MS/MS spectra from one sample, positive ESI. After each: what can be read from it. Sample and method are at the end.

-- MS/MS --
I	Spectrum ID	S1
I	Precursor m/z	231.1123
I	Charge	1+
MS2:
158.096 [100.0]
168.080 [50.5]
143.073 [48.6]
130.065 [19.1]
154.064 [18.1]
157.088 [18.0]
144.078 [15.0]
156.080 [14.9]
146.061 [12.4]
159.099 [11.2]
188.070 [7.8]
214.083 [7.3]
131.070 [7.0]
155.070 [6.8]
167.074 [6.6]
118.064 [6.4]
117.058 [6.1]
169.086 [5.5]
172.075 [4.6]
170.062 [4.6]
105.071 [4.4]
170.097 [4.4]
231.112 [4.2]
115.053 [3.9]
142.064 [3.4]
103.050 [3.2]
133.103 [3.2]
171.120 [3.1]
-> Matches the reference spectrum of Tetrahydroharman-3-carboxylic acid. Formula C13H14N2O2, ion [M+H]+, structure CC1NC(C(=O)O)Cc2c1[nH]c1ccccc21. Eluted at 2.6 min.
Assigned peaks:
231.112 precursor
188.070 C11H10NO2+ (C2H5N lost)
170.097 C12H12N+ (CH3NO2 lost)
168.080 C12H10N+ (CH5NO2 lost)
158.096 C11H12N+ (C2H3NO2 lost)
157.088 C11H11N+•
156.080 C11H10N+ (C2H5NO2 lost)
154.064 C11H8N+ (C2H7NO2 lost)
143.073 C10H9N+•
142.064 C10H8N+ (C3H7NO2 lost)
130.065 C9H8N+ indolylmethyl (quinolinium)
118.064 C8H8N+ (C5H7NO2 lost)

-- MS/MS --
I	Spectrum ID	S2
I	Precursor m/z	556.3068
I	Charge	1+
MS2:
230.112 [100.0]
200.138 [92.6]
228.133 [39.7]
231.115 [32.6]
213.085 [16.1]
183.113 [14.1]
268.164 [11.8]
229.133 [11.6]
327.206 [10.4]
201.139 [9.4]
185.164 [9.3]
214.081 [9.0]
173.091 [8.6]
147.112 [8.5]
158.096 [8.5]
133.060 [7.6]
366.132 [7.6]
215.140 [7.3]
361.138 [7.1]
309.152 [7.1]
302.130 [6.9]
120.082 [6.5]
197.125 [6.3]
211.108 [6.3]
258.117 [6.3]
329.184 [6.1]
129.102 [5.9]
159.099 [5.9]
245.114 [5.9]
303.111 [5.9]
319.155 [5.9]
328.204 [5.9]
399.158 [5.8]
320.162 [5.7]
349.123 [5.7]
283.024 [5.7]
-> Likely formula C24H41N7O8 ([M+H]+, ion C24H42N7O8+). Eluted at 2.7 min.
Ranked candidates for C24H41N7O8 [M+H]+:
CCC(C)C(NC(=O)C(N)CC(N)=O)C(=O)NC(C(=O)N1CCCC1C(=O)NC(CC(N)=O)C(=O)O)C(C)C (in silico), p=0.14
CC(C)CC(NC(=O)C(N)CC(N)=O)C(=O)NC(C(=O)N1CCCC1C(=O)NC(CC(N)=O)C(=O)O)C(C)C (in silico), p=0.05
CC(NC(=O)CN)C(=O)NC(C(=O)NC(C(=O)N1CCCC1C(=O)NC(CC(N)=O)C(=O)O)C(C)C)C(C)C, p=0.04
not listed, p=0.77
Assigned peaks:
327.206 C20H27N2O2+
319.155 C18H23O5+
309.152 C9H21N6O6+
258.117 C8H20NO8+
229.133 C14H17N2O+
228.133 C10H18N3O3+
215.140 C10H19N2O3+
211.108 C10H15N2O3+
201.139 C13H17N2+
200.138 C9H18N3O2+
197.125 C5H17N4O4+
185.164 C10H21N2O+
183.113 C9H15N2O2+
158.096 C11H12N+
147.112 C6H15N2O2+
129.102 C6H13N2O+
120.082 C8H10N+

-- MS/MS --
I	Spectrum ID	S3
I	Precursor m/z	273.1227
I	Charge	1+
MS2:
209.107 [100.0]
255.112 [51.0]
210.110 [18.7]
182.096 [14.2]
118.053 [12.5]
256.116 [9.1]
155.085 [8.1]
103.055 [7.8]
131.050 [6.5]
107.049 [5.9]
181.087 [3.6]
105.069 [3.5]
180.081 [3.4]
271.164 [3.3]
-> Likely formula C15H16N2O3 ([M+H]+, ion C15H17N2O3+). Eluted at 2.8 min.
Assigned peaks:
255.112 C15H15N2O2+ (H2O lost)
209.107 C14H13N2+ (CH2O2 + H2O lost)
182.096 C13H12N+ (C2H5NO3 lost)
155.085 C12H11+ (C3H6N2O3 lost)
118.053 C7H6N2+•
107.049 C7H7O+ (C8H10N2O2 lost)
103.055 C8H7+ (C7H10N2O3 lost)

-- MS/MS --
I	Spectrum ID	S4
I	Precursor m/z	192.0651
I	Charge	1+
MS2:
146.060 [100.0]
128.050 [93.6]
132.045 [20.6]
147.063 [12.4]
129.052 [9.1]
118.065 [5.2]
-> C10H9NO3, seen as [M+H]+. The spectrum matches (2-oxo-2,3-dihydro-1H-indol-3-yl)acetic acid, O=C(O)CC1C(=O)Nc2ccccc21 (MSI level 2). Eluted at 2.8 min.
Assigned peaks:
146.060 C9H8NO+ (CH2O2 lost)
132.045 C8H6NO+ from *C1C(=O)Nc2ccccc21
128.050 C9H6N+ (CH2O2 + H2O lost)
118.065 C8H8N+ (C2H2O3 lost)

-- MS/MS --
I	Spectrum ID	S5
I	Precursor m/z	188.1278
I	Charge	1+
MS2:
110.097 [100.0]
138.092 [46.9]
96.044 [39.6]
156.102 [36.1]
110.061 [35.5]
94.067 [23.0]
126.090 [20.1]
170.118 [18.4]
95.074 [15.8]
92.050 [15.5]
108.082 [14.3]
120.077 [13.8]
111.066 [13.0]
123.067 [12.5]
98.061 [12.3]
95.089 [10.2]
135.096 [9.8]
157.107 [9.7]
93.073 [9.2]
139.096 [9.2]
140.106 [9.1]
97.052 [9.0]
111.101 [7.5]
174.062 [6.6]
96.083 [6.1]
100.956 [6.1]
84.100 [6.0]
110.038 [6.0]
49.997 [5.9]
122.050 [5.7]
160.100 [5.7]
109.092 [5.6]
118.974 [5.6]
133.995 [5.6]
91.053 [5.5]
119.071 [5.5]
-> Likely formula C9H17NO3 ([M+H]+, ion C9H18NO3+). Eluted at 3.2 min.
Assigned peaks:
170.118 C9H16NO2+ (H2O lost)
156.102 C8H14NO2+ (CH4O lost)
140.106 C8H14NO+ (CH4O2 lost)
138.092 C8H12NO+ (CH6O2 lost)
123.067 C7H9NO+•
119.071 C5H11O3+ (C4H7N lost)
110.097 C7H12N+ (C2H6O3 lost)
110.061 C6H8NO+ (C3H10O2 lost)
98.061 C5H8NO+ (C4H10O2 lost)
96.044 C5H6NO+ (C4H12O2 lost)
92.050 C6H6N+ (C3H12O3 lost)

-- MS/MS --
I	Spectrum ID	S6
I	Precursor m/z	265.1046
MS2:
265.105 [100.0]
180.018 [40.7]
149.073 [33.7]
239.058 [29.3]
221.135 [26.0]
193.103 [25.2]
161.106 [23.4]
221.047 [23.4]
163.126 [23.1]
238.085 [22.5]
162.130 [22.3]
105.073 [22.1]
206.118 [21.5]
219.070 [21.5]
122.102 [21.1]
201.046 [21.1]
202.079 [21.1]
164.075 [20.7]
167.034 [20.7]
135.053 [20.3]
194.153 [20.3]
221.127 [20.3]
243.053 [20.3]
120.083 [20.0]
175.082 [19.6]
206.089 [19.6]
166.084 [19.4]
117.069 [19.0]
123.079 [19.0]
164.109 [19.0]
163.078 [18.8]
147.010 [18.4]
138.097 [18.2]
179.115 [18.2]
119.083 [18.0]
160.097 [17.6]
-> Unknown. Eluted at 3.5 min.

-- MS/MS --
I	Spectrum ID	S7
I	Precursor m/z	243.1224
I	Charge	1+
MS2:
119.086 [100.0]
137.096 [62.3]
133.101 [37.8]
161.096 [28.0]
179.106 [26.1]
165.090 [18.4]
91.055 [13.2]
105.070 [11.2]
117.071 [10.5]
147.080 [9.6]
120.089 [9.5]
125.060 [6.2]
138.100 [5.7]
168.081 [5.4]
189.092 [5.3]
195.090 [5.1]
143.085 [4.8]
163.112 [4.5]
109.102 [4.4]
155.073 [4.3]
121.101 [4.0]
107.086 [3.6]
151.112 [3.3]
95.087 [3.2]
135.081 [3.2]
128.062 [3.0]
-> Likely formula C12H18O5 ([M+H]+, ion C12H19O5+). Eluted at 3.5 min.
Assigned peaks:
189.092 C12H13O2+ (3 H2O lost)
179.106 C11H15O2+ (CH2O2 + H2O lost)
165.090 C10H13O2+ (C2H6O3 lost)
163.112 C11H15O+ (CH4O4 lost)
161.096 C11H13O+ (CH6O4 lost)
147.080 C10H11O+ (C2H8O4 lost)
143.085 C11H11+ (CH8O5 lost)
137.096 C9H13O+ (C3H6O4 lost)
133.101 C10H13+ (C2H6O5 lost)
125.060 C7H9O2+ (C5H10O3 lost)
121.101 C9H13+ (C3H6O5 lost)
119.086 C9H11+ (C3H8O5 lost)
117.071 C9H9+ (C3H10O5 lost)
109.102 C8H13+ (C4H6O5 lost)
105.070 C8H9+ (C4H10O5 lost)
91.055 C7H7+ (C5H12O5 lost)

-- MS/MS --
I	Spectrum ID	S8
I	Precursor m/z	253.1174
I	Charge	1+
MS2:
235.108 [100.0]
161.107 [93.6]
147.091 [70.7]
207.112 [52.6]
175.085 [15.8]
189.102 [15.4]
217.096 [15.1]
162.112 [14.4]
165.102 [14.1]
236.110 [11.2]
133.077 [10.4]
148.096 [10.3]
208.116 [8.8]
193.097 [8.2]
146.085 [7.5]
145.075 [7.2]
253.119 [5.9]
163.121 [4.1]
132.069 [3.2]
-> Ion formula C12H17N2O4+; adduct and structure open. Class: Diazines. Eluted at 3.5 min.
Assigned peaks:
253.119 precursor
235.108 C12H15N2O3+ (H2O lost)
217.096 C12H13N2O2+ (2 H2O lost)
207.112 C11H15N2O2+ (CH2O2 lost)
193.097 C10H13N2O2+ (C2H4O2 lost)
189.102 C11H13N2O+ (CH2O2 + H2O lost)
165.102 C9H13N2O+ (C3H4O3 lost)
161.107 C10H13N2+ (C2H4O4 lost)
147.091 C9H11N2+ (C3H6O4 lost)
133.077 C8H9N2+ (C4H8O4 lost)

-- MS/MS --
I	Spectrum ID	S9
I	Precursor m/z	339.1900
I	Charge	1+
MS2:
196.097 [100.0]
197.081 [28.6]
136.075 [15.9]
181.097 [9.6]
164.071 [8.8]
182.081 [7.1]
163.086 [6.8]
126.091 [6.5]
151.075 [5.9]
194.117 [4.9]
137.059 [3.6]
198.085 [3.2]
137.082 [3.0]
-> Level 4: C17H26N2O5 | [M+H]+. Eluted at 3.5 min.
Assigned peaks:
197.081 C10H13O4+ (C7H14N2O lost)
196.097 C10H14NO3+ (C7H13NO2 lost)
194.117 C11H16NO2+ (C6H11NO3 lost)
182.081 C9H12NO3+ (C8H15NO2 lost)
181.097 C9H13N2O2+ (C8H14O3 lost)
164.071 C9H10NO2+ (C8H17NO3 lost)
163.086 C9H11N2O+ (C8H16O4 lost)
151.075 C9H11O2+ (C8H16N2O3 lost)
136.075 C8H10NO+
126.091 C7H12NO+

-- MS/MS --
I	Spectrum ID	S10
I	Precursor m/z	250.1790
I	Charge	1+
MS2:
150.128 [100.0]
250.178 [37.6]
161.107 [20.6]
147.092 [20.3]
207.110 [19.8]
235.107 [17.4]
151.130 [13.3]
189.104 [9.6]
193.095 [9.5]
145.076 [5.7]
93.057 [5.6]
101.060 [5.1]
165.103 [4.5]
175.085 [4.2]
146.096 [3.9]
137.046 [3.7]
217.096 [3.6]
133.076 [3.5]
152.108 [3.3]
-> Ion formula C15H24NO2+; adduct and structure open. Eluted at 3.6 min.
Ranked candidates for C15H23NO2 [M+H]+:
N-(4-butylphenyl)-5-hydroxypentanamide, CCCCc1ccc(NC(=O)CCCCO)cc1, p=0.34
not listed, p=0.66
Assigned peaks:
250.178 precursor
150.128 C10H16N+ (C5H8O2 lost)
101.060 C5H9O2+ (C10H15N lost)

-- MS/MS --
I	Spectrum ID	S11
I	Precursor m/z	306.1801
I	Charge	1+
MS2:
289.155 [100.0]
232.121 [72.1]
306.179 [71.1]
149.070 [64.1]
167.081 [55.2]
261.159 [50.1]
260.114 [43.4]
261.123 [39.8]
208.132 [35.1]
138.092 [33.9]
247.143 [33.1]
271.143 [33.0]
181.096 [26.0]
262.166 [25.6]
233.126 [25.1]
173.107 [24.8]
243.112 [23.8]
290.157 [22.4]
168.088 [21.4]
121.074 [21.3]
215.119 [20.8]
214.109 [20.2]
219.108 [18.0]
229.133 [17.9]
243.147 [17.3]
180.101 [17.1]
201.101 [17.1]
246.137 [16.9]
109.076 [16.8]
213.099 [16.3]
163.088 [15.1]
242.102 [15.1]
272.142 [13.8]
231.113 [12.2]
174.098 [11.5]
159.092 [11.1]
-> Best ion formula, uncertain: C16H24N3O3+. Eluted at 3.7 min.
Assigned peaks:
306.179 precursor
289.155 C16H21N2O3+ (NH3 lost)
271.143 C16H19N2O2+ (H2O + NH3 lost)
262.166 C15H22N2O2+•
261.159 C15H21N2O2+ (CH3NO lost)
261.123 C14H17N2O3+ (C2H7N lost)
260.114 C14H16N2O3+•
247.143 C14H19N2O2+ (C2H5NO lost)
246.137 C14H18N2O2+•
243.112 C14H15N2O2+ (C2H9NO lost)
232.121 C13H16N2O2+•
231.113 C13H15N2O2+ (C3H9NO lost)
229.133 C14H17N2O+ (C2H7NO2 lost)
215.119 C13H15N2O+ (C3H9NO2 lost)
181.096 C9H13N2O2+ (C7H11NO lost)
173.107 C11H13N2+ (C5H11NO3 lost)
167.081 C8H11N2O2+ (C8H13NO lost)
159.092 C10H11N2+ (C6H13NO3 lost)
149.070 C8H9N2O+ (C8H15NO2 lost)
138.092 C8H12NO+ (C8H12N2O2 lost)
109.076 C6H9N2+ (C10H15NO3 lost)

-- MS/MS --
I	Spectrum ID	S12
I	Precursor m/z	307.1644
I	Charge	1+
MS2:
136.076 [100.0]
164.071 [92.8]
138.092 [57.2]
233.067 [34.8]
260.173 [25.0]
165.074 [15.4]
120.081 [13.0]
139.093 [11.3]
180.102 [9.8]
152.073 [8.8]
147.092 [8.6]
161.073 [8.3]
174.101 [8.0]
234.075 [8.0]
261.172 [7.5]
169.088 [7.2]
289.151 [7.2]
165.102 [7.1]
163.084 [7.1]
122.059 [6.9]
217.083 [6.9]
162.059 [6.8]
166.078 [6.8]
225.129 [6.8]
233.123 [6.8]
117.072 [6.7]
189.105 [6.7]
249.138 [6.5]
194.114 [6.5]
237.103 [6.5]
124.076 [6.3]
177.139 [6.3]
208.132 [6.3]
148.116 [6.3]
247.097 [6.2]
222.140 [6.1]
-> Best ion formula, uncertain: C16H23N2O4+. Eluted at 3.9 min.
Assigned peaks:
247.097 C14H15O4+ (C2H8N2 lost)
237.103 C15H13N2O+ (CH10O3 lost)
233.067 C12H11NO4+•
180.102 C10H14NO2+ (C6H9NO2 lost)
177.139 C11H17N2+ (C5H6O4 lost)
165.102 C9H13N2O+ (C7H10O3 lost)
164.071 C9H10NO2+ (C7H13NO2 lost)
147.092 C9H11N2+ (C7H12O4 lost)
138.092 C8H12NO+ (C8H11NO3 lost)
136.076 C8H10NO+ (C8H13NO3 lost)
124.076 C7H10NO+ (C9H13NO3 lost)
120.081 C8H10N+ (C8H13NO4 lost)

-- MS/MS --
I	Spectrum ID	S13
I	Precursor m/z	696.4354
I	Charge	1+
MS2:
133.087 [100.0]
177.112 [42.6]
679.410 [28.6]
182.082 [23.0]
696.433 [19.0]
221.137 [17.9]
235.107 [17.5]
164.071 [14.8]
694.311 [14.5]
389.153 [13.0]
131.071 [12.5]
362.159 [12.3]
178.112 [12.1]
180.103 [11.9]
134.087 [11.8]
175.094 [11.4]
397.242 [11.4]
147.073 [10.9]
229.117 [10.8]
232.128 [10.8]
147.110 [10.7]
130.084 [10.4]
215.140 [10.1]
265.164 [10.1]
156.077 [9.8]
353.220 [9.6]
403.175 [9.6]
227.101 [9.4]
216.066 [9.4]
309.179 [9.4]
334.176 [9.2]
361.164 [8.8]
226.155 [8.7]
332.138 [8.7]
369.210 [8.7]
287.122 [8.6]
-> C30H62O16, seen as [M+NH4]+; assigned to HO-PEG15-OH, OCCOCCOCCOCCOCCOCCOCCOCCOCCOCCOCCOCCOCCOCCOCCO. Eluted at 4.2 min.
Ranked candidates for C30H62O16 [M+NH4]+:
HO-PEG15-OH, OCCOCCOCCOCCOCCOCCOCCOCCOCCOCCOCCOCCOCCOCCOCCO, p=0.99
not listed, p=0.01
Assigned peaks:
696.433 precursor
679.410 C30H63O16+ (NH3 lost)
369.210 C16H33O9+ from *OCCOCCOCCOCCOCCOCCOCCOCCO
362.159 C19H24NO6+
361.164 C20H25O6+
265.164 C12H25O6+ from *CCOCCOCCOCCOCCOCCO
216.066 C12H10NO3+
180.103 C10H14NO2+
177.112 C8H17O4+ from *CCOCCOCCOCCO
164.071 C9H10NO2+
133.087 C6H13O3+ from *CCOCCOCCO
131.071 C6H11O3+

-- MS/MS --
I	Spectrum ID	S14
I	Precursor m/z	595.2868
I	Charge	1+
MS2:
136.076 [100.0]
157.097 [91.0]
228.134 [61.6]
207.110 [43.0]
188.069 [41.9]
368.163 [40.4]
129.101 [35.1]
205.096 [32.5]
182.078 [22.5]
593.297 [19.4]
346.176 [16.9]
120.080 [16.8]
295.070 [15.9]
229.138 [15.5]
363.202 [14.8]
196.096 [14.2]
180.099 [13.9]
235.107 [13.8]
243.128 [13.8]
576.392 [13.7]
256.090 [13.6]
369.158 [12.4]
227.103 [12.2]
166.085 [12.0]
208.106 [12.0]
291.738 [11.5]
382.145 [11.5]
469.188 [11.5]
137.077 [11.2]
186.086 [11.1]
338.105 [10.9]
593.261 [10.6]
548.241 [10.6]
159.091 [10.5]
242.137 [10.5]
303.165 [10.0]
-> Likely formula C30H38N6O7 ([M+H]+, ion C30H39N6O7+). Class: Polypeptides. Eluted at 4.2 min.
Assigned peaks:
469.188 C27H25N4O4+ (C3H14N2O3 lost)
363.202 C18H27N4O4+
346.176 C18H24N3O4+
303.165 C12H23N4O5+
295.070 C16H11N2O4+
256.090 C5H14N5O7+
242.137 C10H18N4O3+•
228.134 C10H18N3O3+
205.096 C11H13N2O2+
166.085 C7H10N4O+•
159.091 C10H11N2+
157.097 C7H13N2O2+
136.076 C8H10NO+
120.080 C8H10N+

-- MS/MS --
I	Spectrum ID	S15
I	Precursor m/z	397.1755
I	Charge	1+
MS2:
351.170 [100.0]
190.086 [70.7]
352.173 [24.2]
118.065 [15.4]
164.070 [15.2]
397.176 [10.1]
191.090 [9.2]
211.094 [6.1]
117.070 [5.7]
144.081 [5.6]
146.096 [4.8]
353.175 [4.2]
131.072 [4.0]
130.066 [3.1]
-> Tentative: Benazeprilat (C22H24N2O5, [M+H]+), c1ccccc1CCC(NC1CCc2ccccc2N(CC(=O)O)C1=O)C(=O)O, or a close isomer. Eluted at 4.3 min.
Assigned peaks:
397.176 precursor
351.170 C21H23N2O3+ (CH2O2 lost)
190.086 C11H12NO2+
164.070 C9H10NO2+
146.096 C10H12N+
144.081 C10H10N+
130.066 C9H8N+
118.065 C8H8N+
117.070 C9H9+

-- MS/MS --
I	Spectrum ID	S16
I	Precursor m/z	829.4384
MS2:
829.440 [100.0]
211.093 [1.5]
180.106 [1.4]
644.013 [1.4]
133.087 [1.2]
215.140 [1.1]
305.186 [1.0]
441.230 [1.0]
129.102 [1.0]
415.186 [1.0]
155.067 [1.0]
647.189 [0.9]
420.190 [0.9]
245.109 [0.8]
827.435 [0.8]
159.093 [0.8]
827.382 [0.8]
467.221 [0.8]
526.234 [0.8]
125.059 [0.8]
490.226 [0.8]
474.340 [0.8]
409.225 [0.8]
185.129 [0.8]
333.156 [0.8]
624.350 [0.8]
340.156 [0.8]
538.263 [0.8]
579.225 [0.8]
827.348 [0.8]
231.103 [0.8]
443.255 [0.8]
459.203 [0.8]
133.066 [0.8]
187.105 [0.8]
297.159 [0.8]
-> Unassigned. Eluted at 4.3 min.

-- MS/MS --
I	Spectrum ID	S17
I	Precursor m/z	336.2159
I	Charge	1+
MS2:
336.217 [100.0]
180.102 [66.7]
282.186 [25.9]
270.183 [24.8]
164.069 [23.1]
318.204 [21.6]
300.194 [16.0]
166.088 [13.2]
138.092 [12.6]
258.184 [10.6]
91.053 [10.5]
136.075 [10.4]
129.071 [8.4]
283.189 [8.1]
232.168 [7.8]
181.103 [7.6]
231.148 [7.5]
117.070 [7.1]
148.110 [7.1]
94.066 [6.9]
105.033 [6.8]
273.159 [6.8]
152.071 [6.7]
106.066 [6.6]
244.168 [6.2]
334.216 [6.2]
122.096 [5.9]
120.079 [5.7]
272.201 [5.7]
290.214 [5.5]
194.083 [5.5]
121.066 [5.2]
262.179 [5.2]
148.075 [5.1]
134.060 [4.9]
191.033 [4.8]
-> Likely formula C19H29NO4 ([M+H]+, ion C19H30NO4+). Eluted at 4.3 min.
Assigned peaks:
336.217 precursor
282.186 C19H24NO+ (3 H2O lost)
272.201 C18H26NO+ (CH2O2 + H2O lost)
262.179 C16H24NO2+ (C3H6O2 lost)
258.184 C17H24NO+ (C2H6O3 lost)
232.168 C15H22NO+ (C4H8O3 lost)
180.102 C10H14NO2+ (C9H16O2 lost)
152.071 C8H10NO2+ (C11H20O2 lost)
138.092 C8H12NO+ (C11H18O3 lost)
136.075 C8H10NO+
134.060 C8H8NO+
122.096 C8H12N+
117.070 C9H9+
106.066 C7H8N+
105.033 C7H5O+
94.066 C6H8N+

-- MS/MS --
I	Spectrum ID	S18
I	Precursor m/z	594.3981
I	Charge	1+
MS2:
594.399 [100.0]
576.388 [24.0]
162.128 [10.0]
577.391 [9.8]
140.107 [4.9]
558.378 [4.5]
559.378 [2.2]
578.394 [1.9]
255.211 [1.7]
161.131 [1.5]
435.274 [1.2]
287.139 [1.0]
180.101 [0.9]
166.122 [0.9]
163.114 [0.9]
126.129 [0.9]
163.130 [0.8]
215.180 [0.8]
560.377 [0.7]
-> Likely formula C33H55NO8 ([M+H]+, ion C33H56NO8+). Class: Steroids and steroid derivatives. Eluted at 4.4 min.
Assigned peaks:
594.399 precursor
576.388 C33H54NO7+ (H2O lost)
558.378 C33H52NO6+ (2 H2O lost)
435.274 C25H39O6+ (C8H17NO2 lost)
255.211 C19H27+
162.128 C11H16N+
140.107 C8H14NO+

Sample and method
Species: Homo sapiens
Mass spectrometer: maXis
Method: aqueous extract, maXis
Material: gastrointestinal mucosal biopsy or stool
Project: Human dataset
